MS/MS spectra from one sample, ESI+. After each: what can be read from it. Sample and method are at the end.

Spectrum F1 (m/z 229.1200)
105.0697	7	C8H9+ loss of C7H8O2
143.0852	11	C11H11+ loss of C4H6O2
155.0851	14	C12H11+ loss of C3H6O2
157.1009	12	C12H13+ loss of C3H4O2
165.1271	7
168.0930	21	C13H12+•
179.1256	14
183.1164	100	C14H15+ loss of CH2O2
193.1218	9
197.1361	35
201.1271	12	C14H17O+ loss of CO
211.1113	17	C15H15O+ loss of H2O
211.1322	7
229.1230	49	C15H17O2+ (precursor)
Which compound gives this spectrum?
Composition C15H17O2+; not identified further. Confidence 0.92. tR 5.9 min.

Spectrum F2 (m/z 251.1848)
83.0854	4	C6H11+ loss of C6H16O5
89.0595	100	C4H9O2+ loss of C8H18O3
101.0959	12	C6H13O+ loss of C6H14O4
107.0700	3	C4H11O3+ loss of C8H16O2
133.0856	28
145.1219	11	C8H17O2+ loss of C4H10O3
151.0963	2	C6H15O4+ loss of C6H12O
177.1120	5	C8H17O4+ loss of C4H10O
195.1221	8	C8H19O5+ loss of C4H8
233.1169	3
233.1526	3
251.1850	11	C12H27O5+ (precursor)
Identity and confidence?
C12H26O5, seen as [M+H]+. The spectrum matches Tetraethyleneglycol monobutyl ether, CCCCOCCOCCOCCOCCO (MSI level 2). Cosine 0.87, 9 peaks. tR 5.6 min.

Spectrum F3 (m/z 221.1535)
95.0853	19	C7H11+ loss of C7H10O2
105.0696	24	C8H9+ loss of C6H12O2
107.0853	100	C8H11+ loss of C6H10O2
119.0852	43	C9H11+ loss of C5H10O2
121.1008	20
133.1008	38
147.1165	19	C11H15+ loss of C3H6O2
161.0958	29	C11H13O+ loss of C3H8O
161.1321	55	C12H17+ loss of C2H4O2
175.1113	26	C12H15O+ loss of C2H6O
175.1477	22	C13H19+ loss of CH2O2
203.1064	19
203.1426	44	C14H19O+ loss of H2O
221.1527	62	C14H21O2+ (precursor)
What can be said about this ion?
Composition C14H21O2+; not identified further. Confidence 1.00. tR 5.9 min.

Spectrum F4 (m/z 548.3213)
157.1009	7	C12H13+
183.1163	15	C14H15+
185.1320	16	C14H17+
201.1269	9	C14H17O+
203.1425	36	C14H19O+
221.1531	18	C14H21O2+
229.1217	50	C15H17O2+
231.1374	75	C15H19O2+
247.1322	21	C15H19O3+
249.1476	15	C15H21O3+
265.1425	95	C15H21O4+
267.1581	100	C15H23O4+
282.1688	64	C15H24NO4+
284.1845	98	C15H26NO4+
Best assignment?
Composition C30H46NO8+; not identified further. Confidence 0.96. tR 5.9 min.

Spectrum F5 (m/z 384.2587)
89.0595	30	C4H9O2+
99.0438	8	C5H7O2+
101.0595	9	C5H9O2+
117.0543	100	C5H9O3+
117.0907	22	C6H13O2+
131.0700	20	C6H11O3+
133.0856	29
155.1063	21	C9H15O2+
175.0962	8	C8H15O4+
303.1582	8
331.1530	10
349.1642	15
349.2212	12	C17H33O7+ loss of H2O + NH3
367.1747	9
Annotation?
Likely formula C17H34O8 ([M+NH4]+, ion C17H38NO8+). Likely class: Carboxylic acids and derivatives. Confidence 0.97. tR 5.8 min.

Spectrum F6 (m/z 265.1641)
87.0439	38	C4H7O2+ loss of C8H18O4
89.0596	67	C4H9O2+ loss of C8H16O4
101.0959	11	C6H13O+ loss of C6H12O5
103.0387	100	C4H7O3+ loss of C8H18O3
103.0751	37	C5H11O2+ loss of C7H14O4
145.1219	22	C8H17O2+ loss of C4H8O4
147.1012	30	C7H15O3+ loss of C5H10O3
159.1165	10
163.0963	27	C7H15O4+ loss of C5H10O2
201.1268	17
205.1218	11
219.1374	13
229.1219	13
247.1317	22
What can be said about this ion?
Likely formula C12H24O6 ([M+H]+, ion C12H25O6+). Likely class: Carboxylic acids and derivatives. Confidence 0.98. tR 5.8 min.
Possible structures for C12H24O6 [M+H]+ (probability): 2-[2-[2-(2-butoxyethoxy)ethoxy]ethoxy]acetic acid, CCCCOCCOCCOCCOCC(=O)O 18%; none of these 82%

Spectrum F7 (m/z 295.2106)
83.0854	4	C6H11+
89.0595	100	C4H9O2+
101.0958	13	C6H13O+ loss of C8H18O5
133.0855	30
145.1218	12	C8H17O2+ loss of C6H14O4
177.1116	5	C8H17O4+ loss of C6H14O2
189.1479	2
217.1218	2
231.1373	4
239.1481	4
249.1478	2
259.1321	3
277.1429	5
295.2139	4	C14H31O6+ (precursor)
Identity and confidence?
Composition C14H31O6+; not identified further. Confidence 1.00. tR 5.8 min.

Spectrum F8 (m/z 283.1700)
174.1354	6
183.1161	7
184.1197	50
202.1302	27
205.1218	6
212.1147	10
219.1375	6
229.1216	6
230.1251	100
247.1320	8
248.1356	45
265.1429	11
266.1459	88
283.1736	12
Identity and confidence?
Not annotated. tR 5.9 min.

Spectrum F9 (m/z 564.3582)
87.0439	41	C4H7O2+
89.0596	90	C4H9O2+
95.0488	17	C6H7O+
97.0646	13	C6H9O+
99.0438	54	C5H7O2+
101.0595	16	C5H9O2+
103.0752	19	C5H11O2+
113.0594	18	C6H9O2+
125.0593	32	C7H9O2+
133.0856	54
137.0596	13	C8H9O2+
143.0700	100	C7H11O3+
451.2528	36	C21H39O10+ loss of C3H15NO3
564.3657	29
What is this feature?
Likely formula C24H50O13 ([M+NH4]+, ion C24H54NO13+). Confidence 0.91. tR 5.9 min.
Possible structures for C24H50O13 [M+NH4]+ (probability): dodecaethylene glycol, OCCOCCOCCOCCOCCOCCOCCOCCOCCOCCOCCOCCO 20%; none of these 80%

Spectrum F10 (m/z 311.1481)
99.0438	52	C5H7O2+
107.0853	57	C8H11+
109.0646	55	C7H9O+
119.0852	50	C9H11+ loss of C7H12O6
149.0959	48	C10H13O+ loss of C6H10O5
159.1166	47
187.1115	47
233.1168	74	C14H17O3+ loss of C2H6O3
247.1322	70	C15H19O3+ loss of CH2O2 + H2O
275.1271	64	C16H19O4+ loss of 2 H2O
275.1633	64
293.1373	100	C16H21O5+ loss of H2O
293.1732	54
311.1447	54	C16H23O6+ (precursor)
What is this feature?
Level 3: related to the [M+H-H2O]+ ion of Dihydroartemisinin, CC1CCC2C(C)C(O)OC3OC4(C)CCC1C32OO4, with +CO2 (+43.9898 Da). That gives C16H23O6+. The formula is firmer than the structure. tR 5.7 min.

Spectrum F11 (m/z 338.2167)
97.0646	3
103.0751	15	C5H11O2+
115.0751	15	C6H11O2+
131.0700	100	C6H11O3+
189.1117	4
191.1274	3
257.1191	5
275.1291	3
285.1125	2
285.1487	2
303.1228	5
303.1591	4
321.1353	6
321.1690	2
Which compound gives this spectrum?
Likely formula C15H28O7 ([M+NH4]+, ion C15H32NO7+). Confidence 0.93. tR 5.7 min.

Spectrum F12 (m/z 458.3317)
75.0441	54	C3H7O2+
89.0596	100	C4H9O2+
97.0646	20	C6H9O+
101.0595	23	C5H9O2+
103.0751	96	C5H11O2+
115.0751	47	C6H11O2+
117.0908	75	C6H13O2+
133.0856	98
147.1012	46	C7H15O3+
161.1168	20	C8H17O3+
173.1170	25	C9H17O3+
175.1326	23	C9H19O3+
191.1272	33	C9H19O4+
441.3049	30	C21H45O9+ loss of NH3
Best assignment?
Likely formula C21H44O9 ([M+NH4]+, ion C21H48NO9+). Confidence 0.95. tR 5.9 min.
